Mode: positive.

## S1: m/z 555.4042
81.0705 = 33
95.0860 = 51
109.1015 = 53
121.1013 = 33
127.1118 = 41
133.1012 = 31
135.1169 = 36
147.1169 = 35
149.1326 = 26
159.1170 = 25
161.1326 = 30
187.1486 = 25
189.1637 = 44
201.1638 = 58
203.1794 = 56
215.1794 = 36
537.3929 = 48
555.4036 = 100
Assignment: The ion is C35H55O5+. (p = 0.98). Elutes at 370 s.
Peak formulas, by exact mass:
m/z 81.0705 C6H9+
m/z 95.0860 C7H11+
m/z 109.1015 C8H13+
m/z 127.1118 C8H15O+
m/z 149.1326 C11H17+
m/z 189.1637 C14H21+
m/z 203.1794 C15H23+
m/z 215.1794 C16H23+
m/z 537.3929 C35H53O4+ loss of H2O
m/z 555.4036 precursor

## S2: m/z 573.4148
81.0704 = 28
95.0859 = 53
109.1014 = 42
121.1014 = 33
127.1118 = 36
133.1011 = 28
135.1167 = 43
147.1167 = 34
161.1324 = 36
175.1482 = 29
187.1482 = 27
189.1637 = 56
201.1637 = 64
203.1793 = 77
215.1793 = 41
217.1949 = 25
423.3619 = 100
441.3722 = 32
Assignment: The ion is C35H57O6+. (p = 0.99). Elutes at 370 s.
Peak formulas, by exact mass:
m/z 81.0704 C6H9+
m/z 95.0859 C7H11+
m/z 109.1014 C8H13+
m/z 127.1118 C8H15O+
m/z 189.1637 C14H21+
m/z 203.1793 C15H23+
m/z 215.1793 C16H23+
m/z 217.1949 C16H25+
m/z 423.3619 C30H47O+
m/z 441.3722 C30H49O2+

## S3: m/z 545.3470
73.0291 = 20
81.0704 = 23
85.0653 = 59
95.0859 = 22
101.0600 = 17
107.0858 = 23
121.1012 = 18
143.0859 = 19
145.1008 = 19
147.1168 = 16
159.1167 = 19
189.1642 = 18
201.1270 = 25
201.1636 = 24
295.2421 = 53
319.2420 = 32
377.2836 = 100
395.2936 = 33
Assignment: The ion is C32H49O7+. Class: Steroids and steroid derivatives. (p = 0.98). Elutes at 372 s.
Peak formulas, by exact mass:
m/z 73.0291 C3H5O2+
m/z 81.0704 C6H9+
m/z 85.0653 C5H9O+
m/z 95.0859 C7H11+
m/z 101.0600 C5H9O2+
m/z 107.0858 C8H11+
m/z 143.0859 C11H11+
m/z 189.1642 C14H21+
m/z 201.1270 C14H17O+
m/z 295.2421 C22H31+
m/z 319.2420 C24H31+
m/z 377.2836 C27H37O+
m/z 395.2936 C27H39O2+

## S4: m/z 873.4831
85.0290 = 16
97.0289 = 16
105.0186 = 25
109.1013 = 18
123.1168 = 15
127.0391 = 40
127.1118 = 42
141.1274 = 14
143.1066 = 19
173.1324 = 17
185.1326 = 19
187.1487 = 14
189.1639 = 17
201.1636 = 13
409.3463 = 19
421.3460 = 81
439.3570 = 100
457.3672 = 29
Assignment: The ion is C44H73O17+. Class: Steroids and steroid derivatives. (p = 0.99). Elutes at 374 s.
Peak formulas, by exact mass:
m/z 85.0290 C4H5O2+
m/z 97.0289 C5H5O2+
m/z 105.0186 C3H5O4+
m/z 109.1013 C8H13+
m/z 123.1168 C9H15+
m/z 127.1118 C8H15O+
m/z 141.1274 C9H17O+
m/z 143.1066 C8H15O2+
m/z 185.1326 C14H17+
m/z 189.1639 C14H21+
m/z 409.3463 C29H45O+
m/z 421.3460 C30H45O+
m/z 439.3570 C30H47O2+
m/z 457.3672 C30H49O3+

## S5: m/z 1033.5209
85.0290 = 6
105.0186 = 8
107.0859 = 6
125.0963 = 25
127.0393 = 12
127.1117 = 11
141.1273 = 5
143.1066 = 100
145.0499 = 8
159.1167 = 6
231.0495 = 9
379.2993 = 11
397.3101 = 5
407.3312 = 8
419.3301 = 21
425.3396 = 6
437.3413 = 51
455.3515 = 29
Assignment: The ion is C50H81O22+. Class: Steroids and steroid derivatives. (p = 1.00). Elutes at 375 s.
Peak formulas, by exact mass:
m/z 85.0290 C4H5O2+
m/z 105.0186 C3H5O4+
m/z 107.0859 C8H11+
m/z 125.0963 C8H13O+
m/z 127.1117 C8H15O+
m/z 141.1273 C9H17O+
m/z 143.1066 C8H15O2+
m/z 231.0495 C9H11O7+
m/z 379.2993 C27H39O+
m/z 397.3101 C27H41O2+
m/z 407.3312 C29H43O+
m/z 419.3301 C30H43O+
m/z 437.3413 C30H45O2+
m/z 455.3515 C30H47O3+

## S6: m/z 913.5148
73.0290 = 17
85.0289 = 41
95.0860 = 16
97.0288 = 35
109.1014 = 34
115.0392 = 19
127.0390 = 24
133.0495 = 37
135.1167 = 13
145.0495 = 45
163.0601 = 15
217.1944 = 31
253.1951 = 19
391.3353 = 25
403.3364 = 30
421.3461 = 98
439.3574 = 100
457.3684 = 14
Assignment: The ion is C47H77O17+. (p = 0.99). Elutes at 376 s.
Peak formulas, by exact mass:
m/z 73.0290 C3H5O2+
m/z 85.0289 C4H5O2+
m/z 95.0860 C7H11+
m/z 97.0288 C5H5O2+
m/z 109.1014 C8H13+
m/z 115.0392 C5H7O3+
m/z 133.0495 C5H9O4+
m/z 163.0601 C6H11O5+
m/z 217.1944 C16H25+
m/z 253.1951 C19H25+
m/z 391.3353 C29H43+
m/z 403.3364 C30H43+
m/z 421.3461 C30H45O+
m/z 439.3574 C30H47O2+
m/z 457.3684 C30H49O3+

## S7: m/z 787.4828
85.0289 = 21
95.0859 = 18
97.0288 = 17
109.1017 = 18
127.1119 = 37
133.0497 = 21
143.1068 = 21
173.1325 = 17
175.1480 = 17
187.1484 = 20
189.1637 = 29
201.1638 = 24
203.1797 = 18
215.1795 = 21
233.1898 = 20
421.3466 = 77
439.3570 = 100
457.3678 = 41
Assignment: C41H71O14+; most likely C41H70O14 as [M+H]+. No structure assigned. (p = 0.97). Elutes at 376 s.
Peak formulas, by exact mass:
m/z 85.0289 C4H5O2+
m/z 95.0859 C7H11+
m/z 97.0288 C5H5O2+
m/z 109.1017 C8H13+
m/z 127.1119 C8H15O+
m/z 133.0497 C5H9O4+
m/z 143.1068 C8H15O2+
m/z 189.1637 C14H21+
m/z 203.1797 C15H23+
m/z 215.1795 C16H23+
m/z 233.1898 C16H25O+
m/z 421.3466 C30H45O+
m/z 439.3570 C30H47O2+
m/z 457.3678 C30H49O3+

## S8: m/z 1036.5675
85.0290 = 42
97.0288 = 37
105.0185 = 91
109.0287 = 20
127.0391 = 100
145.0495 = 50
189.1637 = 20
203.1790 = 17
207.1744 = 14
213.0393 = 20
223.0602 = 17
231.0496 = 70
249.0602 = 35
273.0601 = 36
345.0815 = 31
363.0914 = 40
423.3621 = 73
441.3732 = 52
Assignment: C50H86NO21+; most likely C50H82O21 as [M+NH4]+. No structure assigned. Class: Steroids and steroid derivatives. (p = 0.99). Elutes at 378 s.
Peak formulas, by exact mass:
m/z 85.0290 C4H5O2+
m/z 97.0288 C5H5O2+
m/z 105.0185 C3H5O4+
m/z 109.0287 C6H5O2+
m/z 189.1637 C14H21+
m/z 203.1790 C15H23+
m/z 207.1744 C14H23O+
m/z 213.0393 C9H9O6+
m/z 223.0602 C11H11O5+
m/z 231.0496 C9H11O7+
m/z 249.0602 C9H13O8+
m/z 273.0601 C11H13O8+
m/z 345.0815 C14H17O10+
m/z 363.0914 C14H19O11+
m/z 423.3621 C30H47O+
m/z 441.3732 C30H49O2+

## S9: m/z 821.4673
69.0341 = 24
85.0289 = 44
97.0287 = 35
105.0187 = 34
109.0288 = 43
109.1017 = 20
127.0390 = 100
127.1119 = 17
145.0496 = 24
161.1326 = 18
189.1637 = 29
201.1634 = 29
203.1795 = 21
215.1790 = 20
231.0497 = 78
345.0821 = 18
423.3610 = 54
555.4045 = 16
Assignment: The ion is C44H69O14+. (p = 0.96). Elutes at 378 s.
Peak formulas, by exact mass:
m/z 69.0341 C4H5O+
m/z 85.0289 C4H5O2+
m/z 97.0287 C5H5O2+
m/z 105.0187 C3H5O4+
m/z 109.0288 C6H5O2+
m/z 109.1017 C8H13+
m/z 127.1119 C8H15O+
m/z 189.1637 C14H21+
m/z 203.1795 C15H23+
m/z 215.1790 C16H23+
m/z 231.0497 C9H11O7+
m/z 345.0821 C14H17O10+
m/z 423.3610 C30H47O+
m/z 555.4045 C35H55O5+

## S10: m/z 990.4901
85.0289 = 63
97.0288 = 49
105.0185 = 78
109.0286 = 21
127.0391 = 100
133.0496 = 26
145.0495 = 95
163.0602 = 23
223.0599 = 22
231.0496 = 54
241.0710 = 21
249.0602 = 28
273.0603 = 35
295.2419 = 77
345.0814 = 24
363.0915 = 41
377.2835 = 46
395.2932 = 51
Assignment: C47H76NO21+; most likely C47H72O21 as [M+NH4]+. No structure assigned. (p = 0.95). Elutes at 379 s.
Peak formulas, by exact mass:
m/z 85.0289 C4H5O2+
m/z 97.0288 C5H5O2+
m/z 105.0185 C3H5O4+
m/z 109.0286 C6H5O2+
m/z 133.0496 C5H9O4+
m/z 163.0602 C6H11O5+
m/z 223.0599 C11H11O5+
m/z 231.0496 C9H11O7+
m/z 241.0710 C11H13O6+
m/z 249.0602 C9H13O8+
m/z 273.0603 C11H13O8+
m/z 295.2419 C22H31+
m/z 345.0814 C14H17O10+
m/z 363.0915 C14H19O11+
m/z 377.2835 C27H37O+
m/z 395.2932 C27H39O2+

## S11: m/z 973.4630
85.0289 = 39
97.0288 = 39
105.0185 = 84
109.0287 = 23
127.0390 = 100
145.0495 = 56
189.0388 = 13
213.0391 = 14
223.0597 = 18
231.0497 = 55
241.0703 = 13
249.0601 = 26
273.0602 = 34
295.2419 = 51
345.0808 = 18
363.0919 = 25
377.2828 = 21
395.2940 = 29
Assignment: The ion is C47H73O21+. Class: Steroids and steroid derivatives. (p = 0.99). Elutes at 380 s.
Peak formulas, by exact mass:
m/z 85.0289 C4H5O2+
m/z 97.0288 C5H5O2+
m/z 105.0185 C3H5O4+
m/z 109.0287 C6H5O2+
m/z 189.0388 C7H9O6+
m/z 213.0391 C9H9O6+
m/z 223.0597 C11H11O5+
m/z 231.0497 C9H11O7+
m/z 241.0703 C11H13O6+
m/z 249.0601 C9H13O8+
m/z 273.0602 C11H13O8+
m/z 295.2419 C22H31+
m/z 345.0808 C14H17O10+
m/z 363.0919 C14H19O11+
m/z 377.2828 C27H37O+
m/z 395.2940 C27H39O2+

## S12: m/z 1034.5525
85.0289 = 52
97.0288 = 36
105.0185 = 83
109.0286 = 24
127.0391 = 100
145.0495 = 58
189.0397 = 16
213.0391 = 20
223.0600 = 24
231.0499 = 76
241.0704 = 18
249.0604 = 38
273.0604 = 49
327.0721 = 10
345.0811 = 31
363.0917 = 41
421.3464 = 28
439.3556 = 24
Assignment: C50H84NO21+; most likely C50H80O21 as [M+NH4]+. No structure assigned. (p = 0.98). Elutes at 382 s.
Peak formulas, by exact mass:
m/z 85.0289 C4H5O2+
m/z 97.0288 C5H5O2+
m/z 105.0185 C3H5O4+
m/z 109.0286 C6H5O2+
m/z 189.0397 C7H9O6+
m/z 213.0391 C9H9O6+
m/z 223.0600 C11H11O5+
m/z 231.0499 C9H11O7+
m/z 241.0704 C11H13O6+
m/z 249.0604 C9H13O8+
m/z 273.0604 C11H13O8+
m/z 327.0721 C14H15O9+
m/z 345.0811 C14H17O10+
m/z 363.0917 C14H19O11+
m/z 421.3464 C30H45O+
m/z 439.3556 C30H47O2+

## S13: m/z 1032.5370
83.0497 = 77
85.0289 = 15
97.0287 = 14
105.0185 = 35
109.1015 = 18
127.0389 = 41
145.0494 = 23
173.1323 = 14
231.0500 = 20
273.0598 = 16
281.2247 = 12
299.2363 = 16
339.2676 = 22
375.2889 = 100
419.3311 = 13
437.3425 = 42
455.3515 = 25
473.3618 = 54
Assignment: C50H82NO21+; most likely C50H78O21 as [M+NH4]+. No structure assigned. Class: Prenol lipids. (p = 0.97). Elutes at 384 s.
Peak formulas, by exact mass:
m/z 83.0497 C5H7O+
m/z 85.0289 C4H5O2+
m/z 97.0287 C5H5O2+
m/z 105.0185 C3H5O4+
m/z 109.1015 C8H13+
m/z 231.0500 C9H11O7+
m/z 273.0598 C11H13O8+
m/z 299.2363 C21H31O+
m/z 339.2676 C24H35O+
m/z 375.2889 C24H39O3+
m/z 419.3311 C30H43O+
m/z 437.3425 C30H45O2+
m/z 455.3515 C30H47O3+
m/z 473.3618 C30H49O4+

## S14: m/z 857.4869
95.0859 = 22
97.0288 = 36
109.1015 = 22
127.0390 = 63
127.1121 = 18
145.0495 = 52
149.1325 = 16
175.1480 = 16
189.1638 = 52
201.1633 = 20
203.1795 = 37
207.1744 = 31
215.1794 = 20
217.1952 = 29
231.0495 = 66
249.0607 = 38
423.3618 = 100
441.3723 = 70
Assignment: C44H73O16+; most likely C44H72O16 as [M+H]+. No structure assigned. (p = 0.98). Elutes at 386 s.
Peak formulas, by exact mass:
m/z 95.0859 C7H11+
m/z 97.0288 C5H5O2+
m/z 109.1015 C8H13+
m/z 127.1121 C8H15O+
m/z 149.1325 C11H17+
m/z 189.1638 C14H21+
m/z 203.1795 C15H23+
m/z 207.1744 C14H23O+
m/z 215.1794 C16H23+
m/z 217.1952 C16H25+
m/z 231.0495 C9H11O7+
m/z 249.0607 C9H13O8+
m/z 423.3618 C30H47O+
m/z 441.3723 C30H49O2+

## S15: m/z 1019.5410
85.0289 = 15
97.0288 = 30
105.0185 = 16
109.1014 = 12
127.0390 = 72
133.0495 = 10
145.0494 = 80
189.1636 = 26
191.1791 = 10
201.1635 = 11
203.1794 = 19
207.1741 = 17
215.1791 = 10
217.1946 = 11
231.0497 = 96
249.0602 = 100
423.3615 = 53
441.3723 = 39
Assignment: The ion is C50H83O21+. Class: Steroids and steroid derivatives. (p = 0.99). Elutes at 386 s.
Peak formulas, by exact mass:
m/z 85.0289 C4H5O2+
m/z 97.0288 C5H5O2+
m/z 105.0185 C3H5O4+
m/z 109.1014 C8H13+
m/z 133.0495 C5H9O4+
m/z 189.1636 C14H21+
m/z 191.1791 C14H23+
m/z 203.1794 C15H23+
m/z 207.1741 C14H23O+
m/z 215.1791 C16H23+
m/z 217.1946 C16H25+
m/z 231.0497 C9H11O7+
m/z 249.0602 C9H13O8+
m/z 423.3615 C30H47O+
m/z 441.3723 C30H49O2+

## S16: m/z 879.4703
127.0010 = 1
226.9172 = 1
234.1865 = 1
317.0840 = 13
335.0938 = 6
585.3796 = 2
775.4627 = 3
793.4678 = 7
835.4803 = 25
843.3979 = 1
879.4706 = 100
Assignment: C44H72NaO16+; most likely C44H72O16 as [M+Na]+. No structure assigned. (p = 0.97). Elutes at 388 s.
Peak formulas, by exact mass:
m/z 317.0840 C11H18NaO9+
m/z 335.0938 C11H20NaO10+
m/z 585.3796 C35H53O7+
m/z 835.4803 C43H72NaO14+ loss of CO2
m/z 879.4706 precursor

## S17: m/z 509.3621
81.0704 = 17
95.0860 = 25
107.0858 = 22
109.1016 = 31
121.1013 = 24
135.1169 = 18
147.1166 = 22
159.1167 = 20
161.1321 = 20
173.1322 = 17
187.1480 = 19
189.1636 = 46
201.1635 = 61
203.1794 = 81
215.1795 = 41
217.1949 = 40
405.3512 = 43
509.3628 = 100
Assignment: The ion is C33H49O4+. Class: Prenol lipids. (p = 0.90). Elutes at 389 s.
Peak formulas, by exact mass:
m/z 81.0704 C6H9+
m/z 95.0860 C7H11+
m/z 107.0858 C8H11+
m/z 109.1016 C8H13+
m/z 189.1636 C14H21+
m/z 203.1794 C15H23+
m/z 215.1795 C16H23+
m/z 217.1949 C16H25+
m/z 405.3512 C30H45+
m/z 509.3628 precursor

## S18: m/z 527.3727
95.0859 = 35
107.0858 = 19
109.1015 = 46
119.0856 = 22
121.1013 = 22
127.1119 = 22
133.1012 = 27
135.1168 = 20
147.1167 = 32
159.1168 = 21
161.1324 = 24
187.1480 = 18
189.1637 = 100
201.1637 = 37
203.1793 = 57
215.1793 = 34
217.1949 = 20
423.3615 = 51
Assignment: The ion is C33H51O5+. (p = 0.98). Elutes at 389 s.
Peak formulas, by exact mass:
m/z 95.0859 C7H11+
m/z 107.0858 C8H11+
m/z 109.1015 C8H13+
m/z 119.0856 C9H11+
m/z 127.1119 C8H15O+
m/z 189.1637 C14H21+
m/z 203.1793 C15H23+
m/z 215.1793 C16H23+
m/z 217.1949 C16H25+
m/z 423.3615 C30H47O+

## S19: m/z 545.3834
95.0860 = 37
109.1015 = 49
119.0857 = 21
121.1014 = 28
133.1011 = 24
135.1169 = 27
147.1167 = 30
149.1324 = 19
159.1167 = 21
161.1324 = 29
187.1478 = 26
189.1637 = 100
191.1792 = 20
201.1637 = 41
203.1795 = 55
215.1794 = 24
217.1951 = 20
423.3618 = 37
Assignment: The ion is C33H53O6+. (p = 0.99). Elutes at 389 s.
Peak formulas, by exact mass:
m/z 95.0860 C7H11+
m/z 109.1015 C8H13+
m/z 119.0857 C9H11+
m/z 149.1324 C11H17+
m/z 189.1637 C14H21+
m/z 191.1792 C14H23+
m/z 203.1795 C15H23+
m/z 215.1794 C16H23+
m/z 217.1951 C16H25+
m/z 423.3618 C30H47O+

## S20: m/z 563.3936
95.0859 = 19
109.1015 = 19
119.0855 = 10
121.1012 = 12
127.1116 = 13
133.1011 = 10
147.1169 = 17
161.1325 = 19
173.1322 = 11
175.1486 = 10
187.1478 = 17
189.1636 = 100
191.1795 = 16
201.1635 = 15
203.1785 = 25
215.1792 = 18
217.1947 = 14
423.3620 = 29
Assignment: C33H55O7+; most likely C33H54O7 as [M+H]+. No structure assigned. Class: Prenol lipids. (p = 0.94). Elutes at 389 s.
Peak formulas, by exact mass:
m/z 95.0859 C7H11+
m/z 109.1015 C8H13+
m/z 119.0855 C9H11+
m/z 127.1116 C8H15O+
m/z 189.1636 C14H21+
m/z 191.1795 C14H23+
m/z 215.1792 C16H23+
m/z 217.1947 C16H25+
m/z 423.3620 C30H47O+

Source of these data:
Organism or sample type: Thalictrum dioicum
Mass spectrometer: Orbitrap Fusion
Material: leaf
Setting: botanical garden, adult live plants
Data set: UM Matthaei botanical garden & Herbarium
Keywords: Plant peptides
